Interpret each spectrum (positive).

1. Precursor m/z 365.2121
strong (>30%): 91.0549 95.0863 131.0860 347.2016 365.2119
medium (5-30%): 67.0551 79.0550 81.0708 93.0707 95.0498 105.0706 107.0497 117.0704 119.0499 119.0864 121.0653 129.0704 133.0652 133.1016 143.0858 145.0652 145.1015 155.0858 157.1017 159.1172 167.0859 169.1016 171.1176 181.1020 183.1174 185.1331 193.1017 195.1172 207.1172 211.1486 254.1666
The ion is C24H29O3+. Confidence 1.00. Observed at 771 s.
Assigned peaks: 67.0551 = C5H7+; 79.0550 = C6H7+; 81.0708 = C6H9+; 91.0549 = C7H7+; 93.0707 = C7H9+; 95.0498 = C6H7O+; 95.0863 = C7H11+; 105.0706 = C8H9+; 107.0497 = C7H7O+; 117.0704 = C9H9+; 119.0499 = C8H7O+; 119.0864 = C9H11+; 121.0653 = C8H9O+; 129.0704 = C10H9+; 131.0860 = C10H11+; 133.0652 = C9H9O+; 133.1016 = C10H13+; 143.0858 = C11H11+; 145.0652 = C10H9O+; 145.1015 = C11H13+; 155.0858 = C12H11+; 157.1017 = C12H13+; 159.1172 = C12H15+; 167.0859 = C13H11+; 169.1016 = C13H13+; 171.1176 = C13H15+; 181.1020 = C14H13+; 183.1174 = C14H15+; 185.1331 = C14H17+; 193.1017 = C15H13+; 195.1172 = C15H15+; 207.1172 = C16H15+; 211.1486 = C16H19+; 254.1666 = C18H22O+•; 347.2016 = C24H27O2+ (loss of H2O); 365.2119 = C24H29O3+ (precursor)

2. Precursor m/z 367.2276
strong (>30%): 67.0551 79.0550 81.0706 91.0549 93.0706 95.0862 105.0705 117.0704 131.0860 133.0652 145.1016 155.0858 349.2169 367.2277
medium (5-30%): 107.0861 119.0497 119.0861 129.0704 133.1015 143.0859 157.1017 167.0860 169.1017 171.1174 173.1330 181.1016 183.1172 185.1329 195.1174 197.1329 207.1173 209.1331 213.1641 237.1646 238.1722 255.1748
The ion is C24H31O3+. Confidence 1.00. Observed at 751 s.
Assigned peaks: 67.0551 = C5H7+; 79.0550 = C6H7+; 81.0706 = C6H9+; 91.0549 = C7H7+; 93.0706 = C7H9+; 95.0862 = C7H11+; 105.0705 = C8H9+; 107.0861 = C8H11+; 117.0704 = C9H9+; 119.0497 = C8H7O+; 119.0861 = C9H11+; 129.0704 = C10H9+; 131.0860 = C10H11+; 133.0652 = C9H9O+; 133.1015 = C10H13+; 143.0859 = C11H11+; 145.1016 = C11H13+; 155.0858 = C12H11+; 157.1017 = C12H13+; 167.0860 = C13H11+; 169.1017 = C13H13+; 171.1174 = C13H15+; 173.1330 = C13H17+; 181.1016 = C14H13+; 183.1172 = C14H15+; 185.1329 = C14H17+; 195.1174 = C15H15+; 197.1329 = C15H17+; 207.1173 = C16H15+; 209.1331 = C16H17+; 213.1641 = C16H21+; 237.1646 = C18H21+; 238.1722 = C18H22+•; 255.1748 = C18H23O+; 349.2169 = C24H29O2+ (loss of H2O); 367.2277 = C24H31O3+ (precursor)

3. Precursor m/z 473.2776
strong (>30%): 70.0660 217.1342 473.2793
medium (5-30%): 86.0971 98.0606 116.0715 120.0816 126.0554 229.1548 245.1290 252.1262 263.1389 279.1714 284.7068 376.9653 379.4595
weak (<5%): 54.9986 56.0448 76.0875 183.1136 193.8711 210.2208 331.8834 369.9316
C25H37N4O5+; most likely C25H36N4O5 as [M+H]+. No structure assigned. Class: Polypeptides. Confidence 0.94. Observed at 664 s.
Assigned peaks: 70.0660 = C4H8N+; 86.0971 = C5H12N+; 98.0606 = C5H8NO+; 116.0715 = C5H10NO2+; 120.0816 = C8H10N+; 126.0554 = C6H8NO2+; 183.1136 = C9H15N2O2+; 217.1342 = C13H17N2O+; 229.1548 = C11H21N2O3+; 245.1290 = C14H17N2O2+; 279.1714 = C15H23N2O3+; 473.2793 = C25H37N4O5+ (precursor)
Candidates for C25H36N4O5 [M+H]+, with the chance of each: CCC(C)C(NC(=O)C1CCCN1C(=O)C1CCCN1C(=O)C(N)Cc1ccccc1)C(=O)O (in silico) 0.06; CC(C)CC(NC(=O)C1CCCN1C(=O)C1CCCN1C(=O)C(N)Cc1ccccc1)C(=O)O (in silico) 0.04; other 0.90

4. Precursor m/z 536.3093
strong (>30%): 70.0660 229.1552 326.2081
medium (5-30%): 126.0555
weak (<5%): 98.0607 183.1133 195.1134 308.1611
C26H42N5O7+; most likely C26H41N5O7 as [M+H]+. No structure assigned. Class: Polypeptides. Confidence 1.00. Observed at 681 s.
Assigned peaks: 70.0660 = C4H8N+; 126.0555 = C6H8NO2+; 229.1552 = C11H21N2O3+; 326.2081 = C16H28N3O4+
Candidates for C26H41N5O7 [M+H]+, with the chance of each: CC(C)CC(NC(=O)C1CCCN1C(=O)C1CCCN1C(=O)C(NC(=O)C1CCC(=O)N1)C(C)C)C(=O)O (in silico) 0.08; CCC(C)C(NC(=O)C1CCCN1C(=O)C1CCCN1C(=O)C(NC(=O)C1CCC(=O)N1)C(C)C)C(=O)O (in silico) 0.05; other 0.87

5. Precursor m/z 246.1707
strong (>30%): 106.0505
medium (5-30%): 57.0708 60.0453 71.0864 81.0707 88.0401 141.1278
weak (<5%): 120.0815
The ion is C12H24NO4+. Class: Carboxylic acids and derivatives. Confidence 1.00. Observed at 736 s.
Assigned peaks: 57.0708 = C4H9+; 60.0453 = C2H6NO+; 71.0864 = C5H11+; 81.0707 = C6H9+; 88.0401 = C3H6NO2+; 106.0505 = C3H8NO3+; 141.1278 = C9H17O+

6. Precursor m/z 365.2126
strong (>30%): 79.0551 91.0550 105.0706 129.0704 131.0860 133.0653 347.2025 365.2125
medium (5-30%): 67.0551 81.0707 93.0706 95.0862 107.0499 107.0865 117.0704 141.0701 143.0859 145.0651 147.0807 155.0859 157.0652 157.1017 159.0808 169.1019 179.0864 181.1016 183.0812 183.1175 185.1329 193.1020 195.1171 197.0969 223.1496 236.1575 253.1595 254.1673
The ion is C24H29O3+. Confidence 1.00. Observed at 729 s.
Assigned peaks: 67.0551 = C5H7+; 79.0551 = C6H7+; 81.0707 = C6H9+; 91.0550 = C7H7+; 93.0706 = C7H9+; 95.0862 = C7H11+; 105.0706 = C8H9+; 107.0499 = C7H7O+; 107.0865 = C8H11+; 117.0704 = C9H9+; 129.0704 = C10H9+; 131.0860 = C10H11+; 133.0653 = C9H9O+; 141.0701 = C11H9+; 143.0859 = C11H11+; 145.0651 = C10H9O+; 147.0807 = C10H11O+; 155.0859 = C12H11+; 157.0652 = C11H9O+; 157.1017 = C12H13+; 159.0808 = C11H11O+; 169.1019 = C13H13+; 179.0864 = C14H11+; 181.1016 = C14H13+; 183.0812 = C13H11O+; 183.1175 = C14H15+; 185.1329 = C14H17+; 193.1020 = C15H13+; 195.1171 = C15H15+; 197.0969 = C14H13O+; 223.1496 = C17H19+; 236.1575 = C18H20+•; 253.1595 = C18H21O+; 254.1673 = C18H22O+•; 347.2025 = C24H27O2+ (loss of H2O); 365.2125 = C24H29O3+ (precursor)

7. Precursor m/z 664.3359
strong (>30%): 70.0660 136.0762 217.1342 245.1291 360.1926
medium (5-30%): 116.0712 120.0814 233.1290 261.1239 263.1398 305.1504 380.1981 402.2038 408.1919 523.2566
C35H46N5O8+; most likely C35H45N5O8 as [M+H]+. No structure assigned. Class: Carboxylic acids and derivatives. Confidence 0.99. Observed at 671 s.
Assigned peaks: 70.0660 = C4H8N+; 116.0712 = C5H10NO2+; 120.0814 = C8H10N+; 136.0762 = C8H10NO+; 217.1342 = C13H17N2O+; 233.1290 = C13H17N2O2+; 245.1291 = C14H17N2O2+; 261.1239 = C14H17N2O3+; 263.1398 = C14H19N2O3+; 305.1504 = C16H21N2O4+; 360.1926 = C19H26N3O4+; 380.1981 = C22H26N3O3+; 402.2038 = C21H28N3O5+; 523.2566 = C28H35N4O6+
Candidates for C35H45N5O8 [M+H]+, with the chance of each: CC(=O)NC(C(=O)NC(Cc1ccc(O)cc1)C(=O)N1CCCC1C(=O)NC(Cc1ccccc1)C(=O)N1CCCC1C(=O)O)C(C)C (in silico) 0.13; other 0.87

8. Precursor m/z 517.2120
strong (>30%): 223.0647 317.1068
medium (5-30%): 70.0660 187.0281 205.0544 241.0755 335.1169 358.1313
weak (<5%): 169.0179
Not annotated. Observed at 680 s.

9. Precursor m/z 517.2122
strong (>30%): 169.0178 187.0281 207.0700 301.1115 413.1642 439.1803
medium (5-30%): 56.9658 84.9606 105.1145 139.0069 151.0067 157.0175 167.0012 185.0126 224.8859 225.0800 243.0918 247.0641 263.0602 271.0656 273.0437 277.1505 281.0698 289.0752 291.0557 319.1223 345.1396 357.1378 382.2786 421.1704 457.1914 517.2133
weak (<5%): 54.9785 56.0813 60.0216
Unknown. Observed at 755 s.

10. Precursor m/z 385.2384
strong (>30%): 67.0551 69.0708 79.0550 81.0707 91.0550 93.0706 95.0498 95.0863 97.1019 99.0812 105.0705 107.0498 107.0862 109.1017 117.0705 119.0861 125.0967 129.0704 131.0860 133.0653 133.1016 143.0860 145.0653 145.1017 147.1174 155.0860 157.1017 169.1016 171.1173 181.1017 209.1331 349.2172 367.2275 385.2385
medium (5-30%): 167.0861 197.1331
The ion is C24H33O4+. Confidence 1.00. Observed at 770 s.
Assigned peaks: 67.0551 = C5H7+; 69.0708 = C5H9+; 79.0550 = C6H7+; 81.0707 = C6H9+; 91.0550 = C7H7+; 93.0706 = C7H9+; 95.0498 = C6H7O+; 95.0863 = C7H11+; 97.1019 = C7H13+; 99.0812 = C6H11O+; 105.0705 = C8H9+; 107.0498 = C7H7O+; 107.0862 = C8H11+; 109.1017 = C8H13+; 117.0705 = C9H9+; 119.0861 = C9H11+; 125.0967 = C8H13O+; 129.0704 = C10H9+; 131.0860 = C10H11+; 133.0653 = C9H9O+; 133.1016 = C10H13+; 143.0860 = C11H11+; 145.0653 = C10H9O+; 145.1017 = C11H13+; 147.1174 = C11H15+; 155.0860 = C12H11+; 157.1017 = C12H13+; 167.0861 = C13H11+; 169.1016 = C13H13+; 171.1173 = C13H15+; 181.1017 = C14H13+; 197.1331 = C15H17+; 209.1331 = C16H17+; 349.2172 = C24H29O2+ (loss of 2 H2O); 367.2275 = C24H31O3+ (loss of H2O); 385.2385 = C24H33O4+ (precursor)

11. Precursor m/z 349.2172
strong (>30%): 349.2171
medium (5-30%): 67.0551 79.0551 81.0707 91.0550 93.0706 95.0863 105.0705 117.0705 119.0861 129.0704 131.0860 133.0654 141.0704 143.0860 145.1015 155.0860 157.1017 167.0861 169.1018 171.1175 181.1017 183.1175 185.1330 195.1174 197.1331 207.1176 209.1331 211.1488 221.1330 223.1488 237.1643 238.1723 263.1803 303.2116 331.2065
The ion is C24H29O2+. Confidence 0.99. Observed at 777 s.
Assigned peaks: 67.0551 = C5H7+; 79.0551 = C6H7+; 81.0707 = C6H9+; 91.0550 = C7H7+; 93.0706 = C7H9+; 95.0863 = C7H11+; 105.0705 = C8H9+; 117.0705 = C9H9+; 119.0861 = C9H11+; 129.0704 = C10H9+; 131.0860 = C10H11+; 133.0654 = C9H9O+; 141.0704 = C11H9+; 143.0860 = C11H11+; 145.1015 = C11H13+; 155.0860 = C12H11+; 157.1017 = C12H13+; 167.0861 = C13H11+; 169.1018 = C13H13+; 171.1175 = C13H15+; 181.1017 = C14H13+; 183.1175 = C14H15+; 185.1330 = C14H17+; 195.1174 = C15H15+; 197.1331 = C15H17+; 207.1176 = C16H15+; 209.1331 = C16H17+; 211.1488 = C16H19+; 221.1330 = C17H17+; 223.1488 = C17H19+; 237.1643 = C18H21+; 238.1723 = C18H22+•; 263.1803 = C20H23+ (loss of C4H6O2); 303.2116 = C23H27+ (loss of CH2O2); 331.2065 = C24H27O+ (loss of H2O); 349.2171 = C24H29O2+ (precursor)

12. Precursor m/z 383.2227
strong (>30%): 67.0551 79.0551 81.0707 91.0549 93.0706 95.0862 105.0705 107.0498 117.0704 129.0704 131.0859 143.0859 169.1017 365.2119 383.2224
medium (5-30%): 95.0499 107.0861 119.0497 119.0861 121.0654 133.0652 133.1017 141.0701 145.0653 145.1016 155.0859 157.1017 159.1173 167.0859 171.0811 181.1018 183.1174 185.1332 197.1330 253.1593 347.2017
The ion is C24H31O4+. Confidence 1.00. Observed at 750 s.
Assigned peaks: 67.0551 = C5H7+; 79.0551 = C6H7+; 81.0707 = C6H9+; 91.0549 = C7H7+; 93.0706 = C7H9+; 95.0499 = C6H7O+; 95.0862 = C7H11+; 105.0705 = C8H9+; 107.0498 = C7H7O+; 107.0861 = C8H11+; 117.0704 = C9H9+; 119.0497 = C8H7O+; 119.0861 = C9H11+; 121.0654 = C8H9O+; 129.0704 = C10H9+; 131.0859 = C10H11+; 133.0652 = C9H9O+; 133.1017 = C10H13+; 141.0701 = C11H9+; 143.0859 = C11H11+; 145.0653 = C10H9O+; 145.1016 = C11H13+; 155.0859 = C12H11+; 157.1017 = C12H13+; 159.1173 = C12H15+; 167.0859 = C13H11+; 169.1017 = C13H13+; 171.0811 = C12H11O+; 181.1018 = C14H13+; 183.1174 = C14H15+; 185.1332 = C14H17+; 197.1330 = C15H17+; 253.1593 = C18H21O+; 347.2017 = C24H27O2+ (loss of 2 H2O); 365.2119 = C24H29O3+ (loss of H2O); 383.2224 = C24H31O4+ (precursor)

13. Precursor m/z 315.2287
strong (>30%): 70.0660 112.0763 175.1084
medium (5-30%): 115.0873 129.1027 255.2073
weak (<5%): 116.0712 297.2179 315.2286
C16H31N2O4+; most likely C16H30N2O4 as [M+H]+. No structure assigned. Class: Carboxylic acids and derivatives. Confidence 0.97. Observed at 741 s.
Assigned peaks: 70.0660 = C4H8N+; 112.0763 = C6H10NO+; 115.0873 = C5H11N2O+; 116.0712 = C5H10NO2+; 129.1027 = C6H13N2O+; 175.1084 = C7H15N2O3+; 255.2073 = C14H27N2O2+ (loss of C2H4O2); 315.2286 = C16H31N2O4+ (precursor)
Candidates for C16H30N2O4 [M+H]+, with the chance of each: CCCCCCCCC(=O)NC(CCCNC(C)=O)C(=O)O (in silico) 0.07; CCCCCCCCC(=O)NCCCC(NC(C)=O)C(=O)O (in silico) 0.05; other 0.88

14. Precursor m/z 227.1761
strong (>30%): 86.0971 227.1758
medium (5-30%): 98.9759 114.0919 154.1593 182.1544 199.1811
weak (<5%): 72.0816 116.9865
The ion is C12H23N2O2+. Class: Carboxylic acids and derivatives. Confidence 1.00. Observed at 642 s.
Assigned peaks: 72.0816 = C4H10N+; 86.0971 = C5H12N+; 114.0919 = C6H12NO+; 154.1593 = C10H20N+ (loss of C2H3NO2); 182.1544 = C11H20NO+ (loss of CH3NO); 199.1811 = C11H23N2O+ (loss of CO); 227.1758 = C12H23N2O2+ (precursor)

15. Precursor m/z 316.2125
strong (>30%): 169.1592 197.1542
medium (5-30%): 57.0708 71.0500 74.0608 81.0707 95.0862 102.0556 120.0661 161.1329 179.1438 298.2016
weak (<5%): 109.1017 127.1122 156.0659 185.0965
C16H30NO5+; most likely C16H29NO5 as [M+H]+. No structure assigned. Class: Carboxylic acids and derivatives. Confidence 1.00. Observed at 764 s.
Assigned peaks: 57.0708 = C4H9+; 71.0500 = C4H7O+; 74.0608 = C3H8NO+; 81.0707 = C6H9+; 95.0862 = C7H11+; 102.0556 = C4H8NO2+; 120.0661 = C4H10NO3+; 161.1329 = C12H17+; 169.1592 = C11H21O+; 179.1438 = C12H19O+; 185.0965 = C13H13O+; 197.1542 = C12H21O2+; 298.2016 = C16H28NO4+ (loss of H2O)

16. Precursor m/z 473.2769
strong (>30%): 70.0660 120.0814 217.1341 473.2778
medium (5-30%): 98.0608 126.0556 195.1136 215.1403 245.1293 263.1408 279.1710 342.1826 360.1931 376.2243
C25H37N4O5+; most likely C25H36N4O5 as [M+H]+. No structure assigned. Class: Polypeptides. Confidence 1.00. Observed at 704 s.
Assigned peaks: 70.0660 = C4H8N+; 98.0608 = C5H8NO+; 120.0814 = C8H10N+; 126.0556 = C6H8NO2+; 195.1136 = C10H15N2O2+; 215.1403 = C10H19N2O3+; 217.1341 = C13H17N2O+; 245.1293 = C14H17N2O2+; 263.1408 = C14H19N2O3+; 279.1710 = C15H23N2O3+; 342.1826 = C19H24N3O3+; 360.1931 = C19H26N3O4+; 376.2243 = C20H30N3O4+ (loss of C5H7NO); 473.2778 = C25H37N4O5+ (precursor)
Candidates for C25H36N4O5 [M+H]+, with the chance of each: CC(C)CC(NC(=O)C(Cc1ccccc1)NC(=O)C1CCCN1C(=O)C1CCCN1)C(=O)O (in silico) 0.16; CCC(C)C(NC(=O)C(Cc1ccccc1)NC(=O)C1CCCN1C(=O)C1CCCN1)C(=O)O (in silico) 0.07; other 0.77

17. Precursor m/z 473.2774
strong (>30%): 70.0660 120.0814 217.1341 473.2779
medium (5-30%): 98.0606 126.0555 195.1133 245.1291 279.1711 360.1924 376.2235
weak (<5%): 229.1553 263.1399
C25H37N4O5+; most likely C25H36N4O5 as [M+H]+. No structure assigned. Class: Polypeptides. Confidence 1.00. Observed at 684 s.
Assigned peaks: 70.0660 = C4H8N+; 98.0606 = C5H8NO+; 120.0814 = C8H10N+; 126.0555 = C6H8NO2+; 195.1133 = C10H15N2O2+; 217.1341 = C13H17N2O+; 245.1291 = C14H17N2O2+; 279.1711 = C15H23N2O3+; 360.1924 = C19H26N3O4+; 376.2235 = C20H30N3O4+ (loss of C5H7NO); 473.2779 = C25H37N4O5+ (precursor)
Candidates for C25H36N4O5 [M+H]+, with the chance of each: CC(C)CC(NC(=O)C(Cc1ccccc1)NC(=O)C1CCCN1C(=O)C1CCCN1)C(=O)O (in silico) 0.16; CCC(C)C(NC(=O)C(Cc1ccccc1)NC(=O)C1CCCN1C(=O)C1CCCN1)C(=O)O (in silico) 0.07; other 0.77

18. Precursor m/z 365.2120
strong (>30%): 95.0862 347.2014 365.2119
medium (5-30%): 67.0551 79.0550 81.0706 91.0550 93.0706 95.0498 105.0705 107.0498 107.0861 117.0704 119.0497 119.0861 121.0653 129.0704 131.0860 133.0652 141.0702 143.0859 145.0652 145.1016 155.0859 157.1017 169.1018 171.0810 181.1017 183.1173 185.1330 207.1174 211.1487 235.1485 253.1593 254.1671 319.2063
The ion is C24H29O3+. Confidence 1.00. Observed at 751 s.
Assigned peaks: 67.0551 = C5H7+; 79.0550 = C6H7+; 81.0706 = C6H9+; 91.0550 = C7H7+; 93.0706 = C7H9+; 95.0498 = C6H7O+; 95.0862 = C7H11+; 105.0705 = C8H9+; 107.0498 = C7H7O+; 107.0861 = C8H11+; 117.0704 = C9H9+; 119.0497 = C8H7O+; 119.0861 = C9H11+; 121.0653 = C8H9O+; 129.0704 = C10H9+; 131.0860 = C10H11+; 133.0652 = C9H9O+; 141.0702 = C11H9+; 143.0859 = C11H11+; 145.0652 = C10H9O+; 145.1016 = C11H13+; 155.0859 = C12H11+; 157.1017 = C12H13+; 169.1018 = C13H13+; 171.0810 = C12H11O+; 181.1017 = C14H13+; 183.1173 = C14H15+; 185.1330 = C14H17+; 207.1174 = C16H15+; 211.1487 = C16H19+; 235.1485 = C18H19+; 253.1593 = C18H21O+; 254.1671 = C18H22O+•; 319.2063 = C23H27O+ (loss of CH2O2); 347.2014 = C24H27O2+ (loss of H2O); 365.2119 = C24H29O3+ (precursor)

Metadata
Source: Bacillus amyloliquefaciens
Acquired on: Q Exactive
Preparation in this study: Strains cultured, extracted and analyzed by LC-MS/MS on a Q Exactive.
Strain: GZYCT-4
Project: Tiny Earth JGI strains Batch 1
Accession: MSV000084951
